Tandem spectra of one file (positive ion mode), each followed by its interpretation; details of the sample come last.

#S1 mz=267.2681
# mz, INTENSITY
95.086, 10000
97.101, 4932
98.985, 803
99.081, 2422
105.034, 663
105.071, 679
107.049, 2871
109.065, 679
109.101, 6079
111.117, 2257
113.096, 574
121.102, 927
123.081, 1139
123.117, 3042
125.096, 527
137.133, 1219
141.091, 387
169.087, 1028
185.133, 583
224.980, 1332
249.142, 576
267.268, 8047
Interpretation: Composition C18H35O+; not identified further. (p = 1.00). Elutes at 2768 s.
Fragment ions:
m/z 95.086 C7H11+
m/z 97.101 C7H13+
m/z 99.081 C6H11O+
m/z 109.101 C8H13+
m/z 111.117 C8H15+
m/z 113.096 C7H13O+
m/z 121.102 C9H13+
m/z 123.117 C9H15+
m/z 125.096 C8H13O+
m/z 137.133 C10H17+
m/z 267.268 precursor

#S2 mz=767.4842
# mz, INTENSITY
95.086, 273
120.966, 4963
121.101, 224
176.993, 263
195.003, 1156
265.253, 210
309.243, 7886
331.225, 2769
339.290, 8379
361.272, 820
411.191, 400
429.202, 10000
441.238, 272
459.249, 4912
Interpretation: C40H73NaO10P+; most likely C40H73O10P as [M+Na]+. No structure assigned. Class: Glycerophospholipids. (p = 0.93). Elutes at 2675 s.
Fragment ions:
m/z 195.003 C3H9NaO6P+
m/z 309.243 C19H33O3+
m/z 331.225 C19H32NaO3+
m/z 339.290 C21H39O3+
m/z 361.272 C21H38NaO3+
m/z 411.191 C19H33NaO6P+
m/z 429.202 C19H35NaO7P+
m/z 459.249 C21H41NaO7P+

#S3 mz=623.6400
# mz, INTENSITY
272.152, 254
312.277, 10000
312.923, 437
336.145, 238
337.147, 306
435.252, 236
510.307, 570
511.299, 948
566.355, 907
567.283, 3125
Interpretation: Unassigned. Elutes at 2537 s.

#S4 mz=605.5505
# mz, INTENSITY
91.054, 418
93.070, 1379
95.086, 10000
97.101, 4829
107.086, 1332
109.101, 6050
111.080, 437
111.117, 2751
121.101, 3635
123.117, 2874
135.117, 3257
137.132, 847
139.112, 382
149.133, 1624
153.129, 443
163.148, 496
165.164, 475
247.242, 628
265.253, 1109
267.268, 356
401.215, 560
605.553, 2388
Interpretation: C39H73O4+; most likely C39H74O5 as [M+H-H2O]+. No structure assigned. (p = 0.94). Elutes at 2592 s.
Fragment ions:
m/z 91.054 C7H7+
m/z 93.070 C7H9+
m/z 95.086 C7H11+
m/z 97.101 C7H13+
m/z 107.086 C8H11+
m/z 109.101 C8H13+
m/z 111.080 C7H11O+
m/z 111.117 C8H15+
m/z 121.101 C9H13+
m/z 123.117 C9H15+
m/z 135.117 C10H15+
m/z 137.132 C10H17+
m/z 149.133 C11H17+
m/z 163.148 C12H19+
m/z 165.164 C12H21+
m/z 247.242 C18H31+
m/z 265.253 C18H33O+
m/z 605.553 precursor

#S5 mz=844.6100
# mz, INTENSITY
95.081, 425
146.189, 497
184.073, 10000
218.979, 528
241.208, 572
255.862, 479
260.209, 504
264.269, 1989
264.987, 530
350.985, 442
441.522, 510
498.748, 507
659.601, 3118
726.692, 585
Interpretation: PS 40:2, C46H86NO10P, [M+H]+; phosphatidylserine by its class-specific fragments. Sum composition; the individual chains are not resolved. Elutes at 2593 s.
Fragment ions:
m/z 264.269 C18H34N+
m/z 659.601 C43H79O4+

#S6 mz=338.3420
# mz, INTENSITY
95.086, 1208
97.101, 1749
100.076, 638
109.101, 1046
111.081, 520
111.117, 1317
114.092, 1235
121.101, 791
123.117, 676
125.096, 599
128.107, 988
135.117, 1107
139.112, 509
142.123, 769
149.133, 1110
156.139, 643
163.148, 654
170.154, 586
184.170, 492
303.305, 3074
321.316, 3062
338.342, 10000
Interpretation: C22H44NO+; most likely C22H43NO as [M+H]+. No structure assigned. Class: Fatty Acyls. (p = 0.97). Elutes at 2581 s.
Fragment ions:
m/z 95.086 C7H11+
m/z 97.101 C7H13+
m/z 100.076 C5H10NO+
m/z 109.101 C8H13+
m/z 111.081 C7H11O+
m/z 111.117 C8H15+
m/z 114.092 C6H12NO+
m/z 121.101 C9H13+
m/z 123.117 C9H15+
m/z 125.096 C8H13O+
m/z 128.107 C7H14NO+
m/z 135.117 C10H15+
m/z 139.112 C9H15O+
m/z 142.123 C8H16NO+
m/z 149.133 C11H17+
m/z 156.139 C9H18NO+
m/z 163.148 C12H19+
m/z 170.154 C10H20NO+
m/z 184.170 C11H22NO+
m/z 303.305 C22H39+
m/z 321.316 C22H41O+
m/z 338.342 precursor

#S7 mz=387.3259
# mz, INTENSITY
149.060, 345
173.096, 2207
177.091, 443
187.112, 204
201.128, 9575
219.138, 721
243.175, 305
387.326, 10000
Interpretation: Tentative composition C26H43O2+. (p = 0.64). Elutes at 2658 s.
Fragment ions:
m/z 173.096 C12H13O+
m/z 177.091 C11H13O2+
m/z 201.128 C14H17O+
m/z 219.138 C14H19O2+
m/z 387.326 precursor

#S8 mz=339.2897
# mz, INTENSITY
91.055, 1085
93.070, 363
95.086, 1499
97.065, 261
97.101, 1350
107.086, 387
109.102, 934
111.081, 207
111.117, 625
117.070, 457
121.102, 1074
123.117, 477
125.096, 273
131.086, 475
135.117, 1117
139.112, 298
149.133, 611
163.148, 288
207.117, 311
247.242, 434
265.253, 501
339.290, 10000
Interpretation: Composition C21H39O3+; not identified further. (p = 1.00). Elutes at 2760 s.
Fragment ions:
m/z 91.055 C7H7+
m/z 93.070 C7H9+
m/z 95.086 C7H11+
m/z 97.065 C6H9O+
m/z 97.101 C7H13+
m/z 107.086 C8H11+
m/z 109.102 C8H13+
m/z 111.081 C7H11O+
m/z 111.117 C8H15+
m/z 117.070 C9H9+
m/z 121.102 C9H13+
m/z 123.117 C9H15+
m/z 125.096 C8H13O+
m/z 131.086 C10H11+
m/z 135.117 C10H15+
m/z 139.112 C9H15O+
m/z 149.133 C11H17+
m/z 163.148 C12H19+
m/z 247.242 C18H31+
m/z 265.253 C18H33O+
m/z 339.290 precursor

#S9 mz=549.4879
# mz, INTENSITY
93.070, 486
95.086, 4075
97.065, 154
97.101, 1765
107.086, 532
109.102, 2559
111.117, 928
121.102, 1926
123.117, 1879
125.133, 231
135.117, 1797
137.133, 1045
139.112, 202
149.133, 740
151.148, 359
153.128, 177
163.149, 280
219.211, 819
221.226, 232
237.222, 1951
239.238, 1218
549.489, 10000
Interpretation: C35H65O4+; most likely C35H66O5 as [M+H-H2O]+. No structure assigned. Class: Glycerolipids. (p = 0.92). Elutes at 2799 s.
Fragment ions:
m/z 93.070 C7H9+
m/z 95.086 C7H11+
m/z 97.101 C7H13+
m/z 107.086 C8H11+
m/z 109.102 C8H13+
m/z 111.117 C8H15+
m/z 121.102 C9H13+
m/z 123.117 C9H15+
m/z 125.133 C9H17+
m/z 135.117 C10H15+
m/z 137.133 C10H17+
m/z 139.112 C9H15O+
m/z 149.133 C11H17+
m/z 151.148 C11H19+
m/z 153.128 C10H17O+
m/z 163.149 C12H19+
m/z 219.211 C16H27+
m/z 221.226 C16H29+
m/z 237.222 C16H29O+
m/z 239.238 C16H31O+
m/z 549.489 precursor

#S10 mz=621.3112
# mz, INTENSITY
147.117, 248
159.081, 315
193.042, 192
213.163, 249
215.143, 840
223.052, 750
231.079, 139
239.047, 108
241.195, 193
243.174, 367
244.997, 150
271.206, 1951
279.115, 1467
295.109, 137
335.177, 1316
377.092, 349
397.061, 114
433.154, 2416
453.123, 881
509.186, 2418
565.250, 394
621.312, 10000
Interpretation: C33H51O7P2+; most likely C33H50O7P2 as [M+H]+. No structure assigned. Class: Benzene and substituted derivatives. (p = 0.96). Elutes at 2564 s.
Fragment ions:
m/z 147.117 C11H15+
m/z 159.081 C11H11O+
m/z 213.163 C16H21+
m/z 215.143 C15H19O+
m/z 223.052 C11H12O3P+
m/z 231.079 C10H16O4P+
m/z 239.047 C11H12O4P+
m/z 241.195 C18H25+
m/z 243.174 C17H23O+
m/z 244.997 C5H11O7P2+
m/z 271.206 C19H27O+
m/z 279.115 C15H20O3P+
m/z 295.109 C15H20O4P+
m/z 335.177 C19H28O3P+
m/z 377.092 C15H23O7P2+
m/z 397.061 C17H19O7P2+
m/z 433.154 C19H31O7P2+
m/z 453.123 C21H27O7P2+
m/z 509.186 C25H35O7P2+
m/z 565.250 C29H43O7P2+
m/z 621.312 precursor
Chance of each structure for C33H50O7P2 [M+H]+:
CC(C)(C)c1ccc(OP2OCC3(CO2)COP(=O)(Oc2ccc(C(C)(C)C)cc2C(C)(C)C)OC3)c(C(C)(C)C)c1 (0.30)
CC(C)(C)c1ccc(OP2(=O)OCC3(CO2)COP(=O)(c2ccc(C(C)(C)C)cc2C(C)(C)C)OC3)c(C(C)(C)C)c1 (in silico) (0.04)
none of these (0.66)

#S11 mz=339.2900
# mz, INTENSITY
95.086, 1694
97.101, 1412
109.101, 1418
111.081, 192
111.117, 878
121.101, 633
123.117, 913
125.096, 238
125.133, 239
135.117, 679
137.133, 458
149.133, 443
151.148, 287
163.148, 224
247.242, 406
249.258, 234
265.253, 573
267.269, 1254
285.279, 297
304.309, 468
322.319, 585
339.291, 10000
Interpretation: Composition C21H39O3+; not identified further. (p = 1.00). Elutes at 2655 s.
Fragment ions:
m/z 95.086 C7H11+
m/z 97.101 C7H13+
m/z 109.101 C8H13+
m/z 111.081 C7H11O+
m/z 111.117 C8H15+
m/z 121.101 C9H13+
m/z 123.117 C9H15+
m/z 125.096 C8H13O+
m/z 125.133 C9H17+
m/z 135.117 C10H15+
m/z 137.133 C10H17+
m/z 149.133 C11H17+
m/z 151.148 C11H19+
m/z 163.148 C12H19+
m/z 247.242 C18H31+
m/z 249.258 C18H33+
m/z 265.253 C18H33O+
m/z 267.269 C18H35O+
m/z 285.279 C18H37O2+
m/z 339.291 precursor

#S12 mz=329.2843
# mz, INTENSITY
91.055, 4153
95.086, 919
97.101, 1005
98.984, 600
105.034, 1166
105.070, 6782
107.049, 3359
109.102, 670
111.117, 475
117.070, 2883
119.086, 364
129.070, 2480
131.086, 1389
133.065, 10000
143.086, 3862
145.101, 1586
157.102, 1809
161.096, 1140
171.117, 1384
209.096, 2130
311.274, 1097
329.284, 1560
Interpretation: C23H37O+; most likely C23H36O as [M+H]+. No structure assigned. (p = 0.81). Elutes at 2738 s.
Fragment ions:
m/z 91.055 C7H7+
m/z 95.086 C7H11+
m/z 97.101 C7H13+
m/z 105.034 C7H5O+
m/z 105.070 C8H9+
m/z 107.049 C7H7O+
m/z 109.102 C8H13+
m/z 111.117 C8H15+
m/z 117.070 C9H9+
m/z 129.070 C10H9+
m/z 131.086 C10H11+
m/z 133.065 C9H9O+
m/z 143.086 C11H11+
m/z 145.101 C11H13+
m/z 157.102 C12H13+
m/z 161.096 C11H13O+
m/z 171.117 C13H15+
m/z 311.274 C23H35+
m/z 329.284 precursor

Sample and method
Species: Homo sapiens
MS platform: LTQ Orbitrap Velos
Preparation in this study: MPLEx chloroform/methanol extraction of cells; lipid (organic) phase dried and analysed by reversed-phase LC-MS/MS on LTQ Orbitrap Velos, positive mode, HSS T3 column.
Method: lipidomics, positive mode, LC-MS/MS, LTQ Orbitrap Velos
Extract: MPLEx chloroform/methanol, lipid phase
Treatment: icMERS-CoV infection
Material: primary human airway epithelial cells
Time: 48 h
Data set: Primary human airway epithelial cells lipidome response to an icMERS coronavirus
